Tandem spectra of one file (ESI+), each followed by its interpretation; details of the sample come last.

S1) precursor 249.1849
231.1747 100 <C16H23O+>, 147.1170 94 <C11H15+>, 249.1849 86 <precursor>, 203.1797 54 <C15H23+>, 105.0700 49 <C8H9+>, 133.1014 42 <C10H13+>, 213.1639 40 <C16H21+>, 119.0857 40 <C9H11+>, 171.1169 39 <C13H15+>, 145.1013 33 <C11H13+>, 95.0857 32 <C7H11+>, 107.0856 32 <C8H11+>, 81.0701 32 <C6H9+>, 121.1014 30 <C9H13+>, 93.0700 30 <C7H9+>, 157.1015 25, 173.1328 21 <C13H17+>, 131.0858 21 <C10H11+>, 109.1014 21 <C8H13+>, 143.0857 20, 91.0544 20 <C7H7+>, 175.1120 20 <C12H15O+>, 161.0965 19 <C11H13O+>, 161.1325 18 <C12H17+>, 187.1484 16 <C14H19+>, 149.1326 15 <C11H17+>, 159.1169 15 <C12H15+>, 232.1281 14
Annotation: The ion is C16H25O2+. RT 4.9 min.

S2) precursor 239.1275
137.0598 100 <C8H9O2+>, 221.1171 23 <C13H17O3+>, 175.1120 16 <C12H15O+>, 203.1069 12 <C13H15O2+>, 125.0599 11 <C7H9O2+>, 95.0857 8 <C7H11+>, 81.0701 6 <C6H9+>, 239.1266 5 <precursor>, 193.1227 4 <C12H17O2+>, 221.1902 4, 221.0963 4, 111.0441 4, 109.0652 3, 147.1174 3, 203.1801 3
Annotation: The ion is C13H19O4+. RT 4.9 min.

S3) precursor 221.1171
137.0599 100 <C8H9O2+>, 135.1169 82 <C10H15+>, 147.1170 66 <C11H15+>, 95.0856 59 <C7H11+>, 203.1797 55, 105.0700 50 <C8H9+>, 119.0858 42 <C9H11+>, 81.0701 41 <C6H9+>, 109.1014 37 <C8H13+>, 107.0857 34 <C8H11+>, 121.1012 33 <C9H13+>, 93.0700 33 <C7H9+>, 91.0544 30 <C7H7+>, 133.1013 30 <C10H13+>, 161.1328 28, 175.1479 21, 113.9640 17, 111.0807 11 <C7H11O+>, 79.0546 11 <C6H7+>, 163.1481 11, 123.1169 10 <C9H15+>, 175.1118 10 <C12H15O+>, 125.0597 9 <C7H9O2+>, 143.0856 8 <C11H11+>, 165.1276 8 <C11H17O+>, 109.0647 7 <C7H9O+>, 131.9744 7, 149.1329 6 <C11H17+>
Annotation: The ion is C13H17O3+. May be an in-source fragment of S2. RT 4.9 min.

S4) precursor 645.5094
203.1796 100 <C15H23+>, 287.2366 91 <C20H31O+>, 269.2262 66 <C20H29+>, 147.1169 57 <C11H15+>, 305.2471 38 <C20H33O2+>, 109.1013 38 <C8H13+>, 201.1638 37 <C15H21+>, 95.0856 36 <C7H11+>, 135.1169 35 <C10H15+>, 107.0856 30 <C8H11+>, 213.1640 30 <C16H21+>, 81.0701 29 <C6H9+>, 121.1012 24 <C9H13+>, 133.1013 23 <C10H13+>, 161.1326 23 <C12H17+>, 227.1796 22 <C17H23+>, 249.1850 22 <C16H25O2+>, 171.1169 21 <C13H15+>, 119.0856 21 <C9H11+>, 231.1745 21 <C16H23O+>, 149.1326 20 <C11H17+>, 145.1013 20 <C11H13+>, 105.0700 19 <C8H9+>, 159.1170 18 <C12H15+>, 93.0700 17 <C7H9+>, 173.1326 16 <C13H17+>, 157.1014 16 <C12H13+>, 189.1639 16 <C14H21+>
Annotation: The ion is C40H69O6+. RT 4.9 min.

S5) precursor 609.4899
287.2007 100 <C19H27O2+>, 203.1796 81 <C15H23+>, 287.2368 76 <C20H31O+>, 269.2266 74 <C20H29+>, 201.1640 70 <C15H21+>, 147.1170 66 <C11H15+>, 109.1014 63 <C8H13+>, 95.0858 60 <C7H11+>, 187.1484 59 <C14H19+>, 213.1638 56 <C16H21+>, 133.1011 53 <C10H13+>, 107.0856 53 <C8H11+>, 121.1013 52 <C9H13+>, 145.1013 52 <C11H13+>, 105.0700 51 <C8H9+>, 119.0856 51 <C9H11+>, 81.0702 50 <C6H9+>, 159.1170 47 <C12H15+>, 171.1171 46 <C13H15+>, 135.1170 45 <C10H15+>, 573.4674 45 <C40H61O2+>, 157.1014 44 <C12H13+>, 199.1482 41 <C15H19+>, 173.1326 41 <C13H17+>, 131.0855 40 <C10H11+>, 257.2270 39 <C19H29+>, 215.1802 36 <C16H23+>, 227.1795 36 <C17H23+>
Annotation: The ion is C40H65O4+. RT 4.9 min.

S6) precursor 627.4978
287.2365 100 <C20H31O+>, 203.1798 88 <C15H23+>, 269.2261 81 <C20H29+>, 147.1168 67 <C11H15+>, 109.1013 60 <C8H13+>, 107.0856 56 <C8H11+>, 213.1638 56 <C16H21+>, 95.0856 55 <C7H11+>, 121.1012 54 <C9H13+>, 201.1637 51 <C15H21+>, 81.0702 48 <C6H9+>, 119.0856 47 <C9H11+>, 135.1171 47 <C10H15+>, 145.1013 43 <C11H13+>, 171.1170 41 <C13H15+>, 187.1481 41 <C14H19+>, 105.0701 41 <C8H9+>, 159.1172 41 <C12H15+>, 133.1013 39 <C10H13+>, 199.1483 37 <C15H19+>, 173.1329 37 <C13H17+>, 131.0857 35 <C10H11+>, 175.1484 35 <C13H19+>, 89.0598 35, 161.1326 35 <C12H17+>, 157.1017 34 <C12H13+>, 93.0701 32 <C7H9+>, 227.1792 32 <C17H23+>
Annotation: Ion C40H67O5+, likely [M+H]+ of C40H66O5; structure open. RT 4.9 min.

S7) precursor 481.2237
409.1650 100 <C24H25O6+>, 243.0289 70 <C13H7O5+>, 463.2119 69 <C28H31O6+>, 481.2226 60 <precursor>, 217.0499 56 <C12H9O4+>, 325.0705 15 <C18H13O6+>, 367.1172 12 <C21H19O6+>, 189.0550 12 <C11H9O3+>, 355.1171 11 <C20H19O6+>, 353.1025 11 <C20H17O6+>, 313.0710 9 <C17H13O6+>, 229.0505 9 <C13H9O4+>, 301.0688 7, 261.0398 6 <C13H9O6+>, 391.1546 6 <C24H23O5+>, 234.1856 6, 337.1068 6 <C20H17O5+>, 241.0499 6 <C14H9O4+>, 365.1029 5 <C21H17O6+>, 248.1658 3
Annotation: Formula only (level 4): ion C28H33O7+; adduct uncertain. RT 4.9 min.

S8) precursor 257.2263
257.2264 100 <precursor>, 81.0701 38 <C6H9+>, 201.1638 33 <C15H21+>, 105.0700 20 <C8H9+>, 159.1171 13 <C12H15+>, 147.1170 12 <C11H15+>, 145.1014 12 <C11H13+>, 173.1326 10 <C13H17+>, 95.0856 10 <C7H11+>, 187.1485 10 <C14H19+>, 177.1641 10 <C13H21+>, 119.0857 9 <C9H11+>, 107.0857 9 <C8H11+>, 121.1013 7 <C9H13+>, 189.1640 7 <C14H21+>, 93.0699 7 <C7H9+>, 215.1794 6 <C16H23+>, 109.1012 6 <C8H13+>, 149.1324 6 <C11H17+>, 133.1013 6 <C10H13+>, 161.1324 6 <C12H17+>, 131.0857 6 <C10H11+>, 135.1170 6 <C10H15+>, 163.1480 5 <C12H19+>, 175.1483 5 <C13H19+>, 240.0974 4, 123.1169 4 <C9H15+>, 239.1435 3
Annotation: The ion is C19H29+. Co-elutes with S5, which gives this ion as a fragment: possibly formed in the source. RT 4.9 min.

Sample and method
Sample origin: Amycolatopsis
Acquired on: Q-Exactive
Study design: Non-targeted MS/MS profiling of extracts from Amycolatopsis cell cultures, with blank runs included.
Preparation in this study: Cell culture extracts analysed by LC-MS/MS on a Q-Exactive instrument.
Run details: material: cell culture extract; method: Q-Exactive LC-MS/MS
Dataset: Amycolatopsis Extracts
